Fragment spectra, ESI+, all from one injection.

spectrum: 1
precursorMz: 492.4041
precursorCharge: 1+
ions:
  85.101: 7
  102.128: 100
Ion formula probably C30H54NO4+. Retention time: 1267 s. Collision energy 30.
Peak assignments: m/z 85.101 C6H13+

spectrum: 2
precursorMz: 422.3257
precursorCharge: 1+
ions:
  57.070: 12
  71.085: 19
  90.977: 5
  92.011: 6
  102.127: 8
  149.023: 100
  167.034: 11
Likely formula C25H40O4 ([M+NH4]+, ion C25H44NO4+). Retention time: 1276 s. Collision energy 30.
Peak assignments: m/z 167.034 C8H7O4+; m/z 149.023 C8H5O3+; m/z 71.085 C5H11+; m/z 57.070 C4H9+

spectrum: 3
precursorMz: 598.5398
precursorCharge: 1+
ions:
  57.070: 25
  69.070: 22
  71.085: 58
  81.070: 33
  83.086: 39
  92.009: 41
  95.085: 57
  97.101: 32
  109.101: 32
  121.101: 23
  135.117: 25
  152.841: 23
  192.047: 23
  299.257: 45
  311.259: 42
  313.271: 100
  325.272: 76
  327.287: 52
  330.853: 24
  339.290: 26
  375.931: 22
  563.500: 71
Lipid: DG 33:1 (C36H68O5, [M+NH4]+). Retention time: 1277 s. Collision energy 30.
Peak assignments: m/z 339.290 C21H39O3+; m/z 299.257 C18H35O3+; m/z 135.117 C10H15+; m/z 121.101 C9H13+; m/z 109.101 C8H13+; m/z 97.101 C7H13+; m/z 95.085 C7H11+; m/z 83.086 C6H11+; m/z 81.070 C6H9+; m/z 71.085 C5H11+; m/z 69.070 C5H9+; m/z 57.070 C4H9+

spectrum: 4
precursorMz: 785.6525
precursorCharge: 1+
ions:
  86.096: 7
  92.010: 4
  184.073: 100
SM 40:2;O2, C45H89N2O6P, [M+H]+; sphingomyelin by its class-specific fragments. Retention time: 1267 s. Collision energy 30.
Peak assignments: m/z 184.073 C5H15NO4P+; m/z 86.096 C5H12N+

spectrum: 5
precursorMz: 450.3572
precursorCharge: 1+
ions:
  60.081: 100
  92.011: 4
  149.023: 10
Ion formula C27H48NO4+; adduct and structure open. Retention time: 1267 s. Collision energy 30.
Peak assignments: m/z 149.023 C8H5O3+; m/z 60.081 C3H10N+

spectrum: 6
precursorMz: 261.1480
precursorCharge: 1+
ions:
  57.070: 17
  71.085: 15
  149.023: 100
Ion formula C16H21O3+; adduct and structure open. Retention time: 1276 s. Collision energy 30.
Peak assignments: m/z 149.023 C8H5O3+; m/z 71.085 C5H11+; m/z 57.070 C4H9+

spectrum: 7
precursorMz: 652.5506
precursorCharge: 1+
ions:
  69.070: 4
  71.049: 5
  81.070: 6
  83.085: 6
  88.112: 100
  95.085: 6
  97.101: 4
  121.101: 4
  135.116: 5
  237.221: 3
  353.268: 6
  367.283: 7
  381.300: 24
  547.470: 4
Ion formula C39H74NO6+; adduct and structure open. Retention time: 1280 s. Collision energy 30.
Peak assignments: m/z 381.300 C23H41O4+; m/z 367.283 C22H39O4+; m/z 353.268 C21H37O4+; m/z 135.116 C10H15+; m/z 121.101 C9H13+; m/z 95.085 C7H11+; m/z 83.085 C6H11+; m/z 81.070 C6H9+; m/z 71.049 C4H7O+; m/z 69.070 C5H9+

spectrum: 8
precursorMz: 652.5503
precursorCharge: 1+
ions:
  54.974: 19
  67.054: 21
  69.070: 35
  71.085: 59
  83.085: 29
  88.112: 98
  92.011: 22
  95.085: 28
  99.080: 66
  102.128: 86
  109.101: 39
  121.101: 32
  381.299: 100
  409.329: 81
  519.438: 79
Ion formula C39H74NO6+; adduct and structure open. Retention time: 1266 s. Collision energy 30.
Peak assignments: m/z 519.438 C33H59O4+; m/z 409.329 C25H45O4+; m/z 381.299 C23H41O4+; m/z 121.101 C9H13+; m/z 109.101 C8H13+; m/z 99.080 C6H11O+; m/z 95.085 C7H11+; m/z 83.085 C6H11+; m/z 71.085 C5H11+; m/z 69.070 C5H9+; m/z 67.054 C5H7+

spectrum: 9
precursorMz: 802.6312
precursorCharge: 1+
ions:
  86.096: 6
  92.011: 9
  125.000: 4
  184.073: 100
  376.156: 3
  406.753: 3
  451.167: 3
Fragments are those of a phosphatidylcholine. Mass fits PC 37:1, C45H88NO8P, as [M+H]+. Only the total of carbons and double bonds is known. Retention time: 1272 s. Collision energy 30.
Peak assignments: m/z 184.073 C5H15NO4P+; m/z 125.000 C2H6O4P+; m/z 86.096 C5H12N+

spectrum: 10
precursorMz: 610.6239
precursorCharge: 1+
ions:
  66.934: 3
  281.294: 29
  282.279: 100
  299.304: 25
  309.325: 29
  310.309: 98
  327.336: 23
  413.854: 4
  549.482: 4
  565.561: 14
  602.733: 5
Not annotated. Retention time: 1280 s. Collision energy 30.

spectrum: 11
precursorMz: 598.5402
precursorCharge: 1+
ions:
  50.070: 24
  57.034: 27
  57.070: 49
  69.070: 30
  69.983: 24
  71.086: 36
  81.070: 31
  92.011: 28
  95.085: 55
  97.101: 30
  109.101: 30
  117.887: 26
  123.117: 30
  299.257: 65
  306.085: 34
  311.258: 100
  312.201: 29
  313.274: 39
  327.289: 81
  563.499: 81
Lipid: DG 33:1 (C36H68O5, [M+NH4]+). Retention time: 1270 s. Collision energy 30.
Peak assignments: m/z 327.289 C20H39O3+; m/z 313.274 C19H37O3+; m/z 299.257 C18H35O3+; m/z 123.117 C9H15+; m/z 109.101 C8H13+; m/z 97.101 C7H13+; m/z 95.085 C7H11+; m/z 81.070 C6H9+; m/z 71.086 C5H11+; m/z 69.070 C5H9+; m/z 57.070 C4H9+; m/z 57.034 C3H5O+

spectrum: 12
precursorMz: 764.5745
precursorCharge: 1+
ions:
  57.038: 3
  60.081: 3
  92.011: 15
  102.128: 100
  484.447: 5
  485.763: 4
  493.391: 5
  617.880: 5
Not annotated. Retention time: 1268 s. Collision energy 30.

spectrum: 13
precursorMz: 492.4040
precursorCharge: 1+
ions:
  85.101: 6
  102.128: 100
Ion formula probably C30H54NO4+. Retention time: 1274 s. Collision energy 30.
Peak assignments: m/z 85.101 C6H13+

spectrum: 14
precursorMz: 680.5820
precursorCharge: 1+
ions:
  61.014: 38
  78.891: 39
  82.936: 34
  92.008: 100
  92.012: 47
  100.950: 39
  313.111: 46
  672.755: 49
No confident match or formula. Retention time: 1271 s. Collision energy 30.

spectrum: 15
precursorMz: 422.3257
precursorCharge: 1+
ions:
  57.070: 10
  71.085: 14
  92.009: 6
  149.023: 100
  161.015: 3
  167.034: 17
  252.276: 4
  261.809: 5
Likely formula C25H40O4 ([M+NH4]+, ion C25H44NO4+). Retention time: 1268 s. Collision energy 30.
Peak assignments: m/z 167.034 C8H7O4+; m/z 149.023 C8H5O3+; m/z 71.085 C5H11+; m/z 57.070 C4H9+

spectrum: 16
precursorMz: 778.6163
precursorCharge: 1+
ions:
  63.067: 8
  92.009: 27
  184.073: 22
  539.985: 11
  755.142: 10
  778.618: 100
No annotation. Retention time: 1266 s. Collision energy 30.

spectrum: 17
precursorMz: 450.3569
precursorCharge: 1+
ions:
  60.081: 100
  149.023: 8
Ion formula probably C27H48NO4+. Retention time: 1274 s. Collision energy 30.
Peak assignments: m/z 149.023 C8H5O3+; m/z 60.081 C3H10N+

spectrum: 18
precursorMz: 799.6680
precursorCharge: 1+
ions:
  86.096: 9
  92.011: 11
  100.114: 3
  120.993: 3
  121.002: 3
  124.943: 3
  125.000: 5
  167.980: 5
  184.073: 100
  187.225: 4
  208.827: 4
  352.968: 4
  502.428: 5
[M+H]+ of SM 41:2;O2, C46H91N2O6P (rule-based lipid annotation). Retention time: 1275 s. Collision energy 30.
Peak assignments: m/z 184.073 C5H15NO4P+; m/z 125.000 C2H6O4P+; m/z 86.096 C5H12N+

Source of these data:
Source: Mus musculus
Instrument: Thermo Q Exactive Orbitrap
Sample metadata: time: 96 h; dose: 100 uM; treatment: branched-chain fatty acid mix (iso-FA 16:0, iso-FA 17:0, anteiso-FA 17:0); strain: 3T3-L1; material: differentiated adipocytes (cultured cells); genotype: wild type
Study: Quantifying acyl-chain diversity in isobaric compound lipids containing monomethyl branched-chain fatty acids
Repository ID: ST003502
